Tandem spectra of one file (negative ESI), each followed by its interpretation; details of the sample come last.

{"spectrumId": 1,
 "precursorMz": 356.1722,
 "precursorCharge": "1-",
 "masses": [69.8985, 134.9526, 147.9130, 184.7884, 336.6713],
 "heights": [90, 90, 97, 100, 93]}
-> Not annotated. RT 117 s. Collision energy 77.

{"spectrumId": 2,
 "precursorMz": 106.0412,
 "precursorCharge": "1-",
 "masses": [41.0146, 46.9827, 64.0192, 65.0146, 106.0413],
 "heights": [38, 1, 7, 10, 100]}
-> C5H4N3-; most likely C5H5N3 as [M-H]-. No structure assigned. RT 117 s. Collision energy 77.
Fragment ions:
  64.0192 C4H2N- (CH2N2 lost)
  65.0146 C3HN2- (C2H3N lost)
  106.0413 C5H4N3- precursor
Candidates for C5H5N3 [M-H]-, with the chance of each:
  5-ethynyl-1H-imidazol-2-amine, C#Cc1cnc(N)[nH]1: 11%
  CC(CC#N)=NC#N (in silico): 4%
  none of these: 85%

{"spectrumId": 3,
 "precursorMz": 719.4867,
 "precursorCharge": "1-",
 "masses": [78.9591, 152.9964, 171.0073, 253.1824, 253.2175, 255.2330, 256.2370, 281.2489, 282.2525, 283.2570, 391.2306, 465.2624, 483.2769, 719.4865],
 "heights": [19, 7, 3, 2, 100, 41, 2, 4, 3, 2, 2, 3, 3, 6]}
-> [M-H]- of PG 16:0_16:1, C38H73O10P (rule-based lipid annotation). RT 117 s. Collision energy 77.
Fragment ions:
  78.9591 O3P-
  152.9964 C3H6O5P-
  253.2175 C16H29O2-
  255.2330 C16H31O2-
  719.4865 C38H72O10P- precursor

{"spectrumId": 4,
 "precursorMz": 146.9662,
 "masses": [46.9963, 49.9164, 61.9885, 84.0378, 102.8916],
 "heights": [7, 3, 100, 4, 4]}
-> Unknown. RT 117 s. Collision energy 77.

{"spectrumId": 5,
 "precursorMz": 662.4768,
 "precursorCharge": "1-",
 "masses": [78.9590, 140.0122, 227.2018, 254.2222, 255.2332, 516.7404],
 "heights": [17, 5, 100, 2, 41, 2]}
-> Level 3: PE 14:0_16:0 | C35H70NO8P | [M-H]-. The spectrum gives chain length, not branching or attachment site. RT 118 s. Collision energy 77.
Fragment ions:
  78.9590 O3P-
  140.0122 C2H7NO4P-
  227.2018 C14H27O2-
  255.2332 C16H31O2-

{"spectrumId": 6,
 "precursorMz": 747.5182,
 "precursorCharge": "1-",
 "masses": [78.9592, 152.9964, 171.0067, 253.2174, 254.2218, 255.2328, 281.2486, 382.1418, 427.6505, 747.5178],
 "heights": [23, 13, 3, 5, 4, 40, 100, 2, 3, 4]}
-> Lipid: PG 16:0_18:1 (C40H77O10P, [M-H]-). RT 118 s. Collision energy 77.
Fragment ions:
  78.9592 O3P-
  152.9964 C3H6O5P-
  253.2174 C16H29O2-
  255.2328 C16H31O2-
  281.2486 C18H33O2-
  747.5178 C40H76O10P- precursor

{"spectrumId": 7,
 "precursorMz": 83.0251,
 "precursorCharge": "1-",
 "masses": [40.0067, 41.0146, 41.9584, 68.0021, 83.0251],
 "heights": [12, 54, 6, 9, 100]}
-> C3H3N2O-; most likely C3H4N2O as [M-H]-. No structure assigned. RT 119 s. Collision energy 77.
Fragment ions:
  68.0021 C2N2O-•
  83.0251 C3H3N2O- precursor
Candidates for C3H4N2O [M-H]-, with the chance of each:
  N-cyanoacetamide, CC(=O)NC#N: 43%
  none of these: 57%

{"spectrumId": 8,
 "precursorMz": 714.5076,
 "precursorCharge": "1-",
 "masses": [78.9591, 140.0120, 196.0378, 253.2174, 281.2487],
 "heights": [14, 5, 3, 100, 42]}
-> PE 16:1_18:1, C39H74NO8P, [M-H]-; phosphatidylethanolamine by its class-specific fragments. RT 119 s. Collision energy 77.
Fragment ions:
  78.9591 O3P-
  140.0120 C2H7NO4P-
  253.2174 C16H29O2-
  281.2487 C18H33O2-

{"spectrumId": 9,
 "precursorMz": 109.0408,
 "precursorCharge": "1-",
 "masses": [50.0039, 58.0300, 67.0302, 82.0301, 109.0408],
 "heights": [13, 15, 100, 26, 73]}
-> C5H5N2O-; most likely C5H6N2O as [M-H]-. No structure assigned. RT 120 s. Collision energy 77.
Fragment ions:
  50.0039 C3N- (C2H5NO lost)
  67.0302 C3H3N2- (C2H2O lost)
  82.0301 C4H4NO- (HCN lost)
  109.0408 C5H5N2O- precursor
Candidates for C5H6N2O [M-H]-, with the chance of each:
  N-[(Z)-2-cyanoethenyl]acetamide, CC(=O)NC=CC#N: 36%
  N-(1-cyanoethenyl)acetamide, C=C(C#N)NC(C)=O: 12%
  1-Acetylimidazole, CC(=O)n1ccnc1: 4%
  none of these: 48%

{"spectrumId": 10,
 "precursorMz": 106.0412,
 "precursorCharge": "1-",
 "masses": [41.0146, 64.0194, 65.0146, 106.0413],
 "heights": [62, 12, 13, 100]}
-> C5H4N3-; most likely C5H5N3 as [M-H]-. No structure assigned. RT 120 s. Collision energy 77.
Fragment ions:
  64.0194 C4H2N- (CH2N2 lost)
  65.0146 C3HN2- (C2H3N lost)
  106.0413 C5H4N3- precursor
Candidates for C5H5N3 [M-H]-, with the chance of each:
  5-ethynyl-1H-imidazol-2-amine, C#Cc1cnc(N)[nH]1: 11%
  CC(CC#N)=NC#N (in silico): 4%
  none of these: 85%

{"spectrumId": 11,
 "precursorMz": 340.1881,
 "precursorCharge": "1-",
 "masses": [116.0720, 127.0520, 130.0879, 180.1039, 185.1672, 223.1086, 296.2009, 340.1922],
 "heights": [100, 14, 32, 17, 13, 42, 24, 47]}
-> Ion formula C16H26N3O5-; adduct and structure open. RT 121 s. Collision energy 77.
Fragment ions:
  116.0720 C5H10NO2-
  127.0520 C5H7N2O2-
  130.0879 C6H12NO2-
  180.1039 C10H14NO2-
  223.1086 C11H15N2O3-
  340.1922 C16H26N3O5- precursor

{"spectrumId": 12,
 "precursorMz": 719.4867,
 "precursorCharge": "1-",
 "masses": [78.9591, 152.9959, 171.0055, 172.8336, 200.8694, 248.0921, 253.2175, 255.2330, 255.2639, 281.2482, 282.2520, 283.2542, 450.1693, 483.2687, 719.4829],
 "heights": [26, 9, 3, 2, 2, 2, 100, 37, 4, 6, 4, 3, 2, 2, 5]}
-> Head-group and chain ions give phosphatidylglycerol (or its isomer BMP): PG 16:0_16:1, C38H73O10P, [M-H]-. RT 121 s. Collision energy 77.
Fragment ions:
  78.9591 O3P-
  152.9959 C3H6O5P-
  253.2175 C16H29O2-
  255.2330 C16H31O2-
  281.2482 C18H33O2-
  719.4829 C38H72O10P- precursor

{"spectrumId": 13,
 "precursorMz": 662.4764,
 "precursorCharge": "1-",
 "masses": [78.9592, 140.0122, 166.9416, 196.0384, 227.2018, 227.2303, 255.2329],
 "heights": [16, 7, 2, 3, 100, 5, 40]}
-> Fragments are those of a phosphatidylethanolamine. Mass fits PE 14:0_16:0, C35H70NO8P, as [M-H]-. RT 122 s. Collision energy 77.
Fragment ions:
  78.9592 O3P-
  140.0122 C2H7NO4P-
  227.2018 C14H27O2-
  255.2329 C16H31O2-

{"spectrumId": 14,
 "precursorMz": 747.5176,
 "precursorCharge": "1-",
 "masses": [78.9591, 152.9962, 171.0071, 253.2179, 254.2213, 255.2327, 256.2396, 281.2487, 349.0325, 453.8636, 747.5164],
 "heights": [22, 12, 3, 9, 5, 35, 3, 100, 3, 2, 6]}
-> Level 3: PG 16:0_18:1 | C40H77O10P | [M-H]-. RT 122 s. Collision energy 77.
Fragment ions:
  78.9591 O3P-
  152.9962 C3H6O5P-
  253.2179 C16H29O2-
  255.2327 C16H31O2-
  281.2487 C18H33O2-
  747.5164 C40H76O10P- precursor

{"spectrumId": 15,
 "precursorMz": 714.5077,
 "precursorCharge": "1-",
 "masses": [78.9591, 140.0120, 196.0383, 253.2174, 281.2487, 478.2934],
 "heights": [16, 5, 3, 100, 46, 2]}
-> Head-group and chain ions give phosphatidylethanolamine: PE 16:1_18:1, C39H74NO8P, [M-H]-. RT 122 s. Collision energy 77.
Fragment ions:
  78.9591 O3P-
  140.0120 C2H7NO4P-
  253.2174 C16H29O2-
  281.2487 C18H33O2-

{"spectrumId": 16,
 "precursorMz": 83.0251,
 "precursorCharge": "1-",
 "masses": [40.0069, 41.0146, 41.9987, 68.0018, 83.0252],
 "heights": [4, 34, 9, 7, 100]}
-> C3H3N2O-; most likely C3H4N2O as [M-H]-. No structure assigned. RT 122 s. Collision energy 77.
Fragment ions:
  41.9987 CNO- (C2H3N lost)
  68.0018 C2N2O-•
  83.0252 C3H3N2O- precursor
Candidates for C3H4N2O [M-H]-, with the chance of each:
  N-cyanoacetamide, CC(=O)NC#N: 43%
  none of these: 57%

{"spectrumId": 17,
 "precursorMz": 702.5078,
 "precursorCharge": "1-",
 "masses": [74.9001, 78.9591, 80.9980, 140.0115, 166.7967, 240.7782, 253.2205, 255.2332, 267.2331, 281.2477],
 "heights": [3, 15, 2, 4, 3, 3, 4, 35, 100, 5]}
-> PE 16:0_17:1, C38H74NO8P, [M-H]-; phosphatidylethanolamine by its class-specific fragments. RT 123 s. Collision energy 77.
Fragment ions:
  78.9591 O3P-
  255.2332 C16H31O2-
  267.2331 C17H31O2-

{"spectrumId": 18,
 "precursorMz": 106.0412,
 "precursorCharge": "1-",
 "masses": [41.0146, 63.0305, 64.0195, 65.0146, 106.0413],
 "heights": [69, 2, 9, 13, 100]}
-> C5H4N3-; most likely C5H5N3 as [M-H]-. No structure assigned. RT 124 s. Collision energy 77.
Fragment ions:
  64.0195 C4H2N- (CH2N2 lost)
  65.0146 C3HN2- (C2H3N lost)
  106.0413 C5H4N3- precursor
Candidates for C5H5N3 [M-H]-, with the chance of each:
  5-ethynyl-1H-imidazol-2-amine, C#Cc1cnc(N)[nH]1: 11%
  CC(CC#N)=NC#N (in silico): 4%
  none of these: 85%

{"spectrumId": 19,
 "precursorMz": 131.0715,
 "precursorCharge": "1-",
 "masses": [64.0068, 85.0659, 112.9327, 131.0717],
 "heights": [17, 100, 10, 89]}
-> Ion formula C6H11O3-; adduct and structure open. RT 124 s. Collision energy 77.
Fragment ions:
  85.0659 C5H9O- (CH2O2 lost)
  131.0717 C6H11O3- precursor

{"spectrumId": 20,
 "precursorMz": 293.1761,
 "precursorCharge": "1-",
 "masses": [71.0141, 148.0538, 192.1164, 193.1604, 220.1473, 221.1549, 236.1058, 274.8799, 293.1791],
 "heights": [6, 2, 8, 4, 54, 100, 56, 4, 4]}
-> Unknown. RT 125 s. Collision energy 77.

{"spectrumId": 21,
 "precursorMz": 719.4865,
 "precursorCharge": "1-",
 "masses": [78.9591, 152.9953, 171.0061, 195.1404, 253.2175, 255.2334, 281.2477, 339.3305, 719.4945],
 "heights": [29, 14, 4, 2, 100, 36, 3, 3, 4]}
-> Lipid: PG 16:0_16:1 (C38H73O10P, [M-H]-). Double-bond positions are not determined. RT 125 s. Collision energy 77.
Fragment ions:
  78.9591 O3P-
  152.9953 C3H6O5P-
  171.0061 C3H8O6P-
  253.2175 C16H29O2-
  255.2334 C16H31O2-
  719.4945 C38H72O10P- precursor

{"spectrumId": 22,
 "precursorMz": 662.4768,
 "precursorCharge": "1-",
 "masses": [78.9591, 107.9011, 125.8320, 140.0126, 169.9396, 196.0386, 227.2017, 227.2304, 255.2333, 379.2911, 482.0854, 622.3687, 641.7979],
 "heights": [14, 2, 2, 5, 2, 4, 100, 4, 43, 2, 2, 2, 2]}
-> phosphatidylethanolamine; PE 14:0_16:0; C35H70NO8P; [M-H]-. RT 126 s. Collision energy 77.
Fragment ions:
  78.9591 O3P-
  140.0126 C2H7NO4P-
  227.2017 C14H27O2-
  255.2333 C16H31O2-

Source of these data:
Source: Escherichia coli
Instrument: Thermo Orbitrap Exploris 240
Run details: time: 4 h; material: bacterial cell pellet; dose: 4x MIC; strain: clinical isolate
Title: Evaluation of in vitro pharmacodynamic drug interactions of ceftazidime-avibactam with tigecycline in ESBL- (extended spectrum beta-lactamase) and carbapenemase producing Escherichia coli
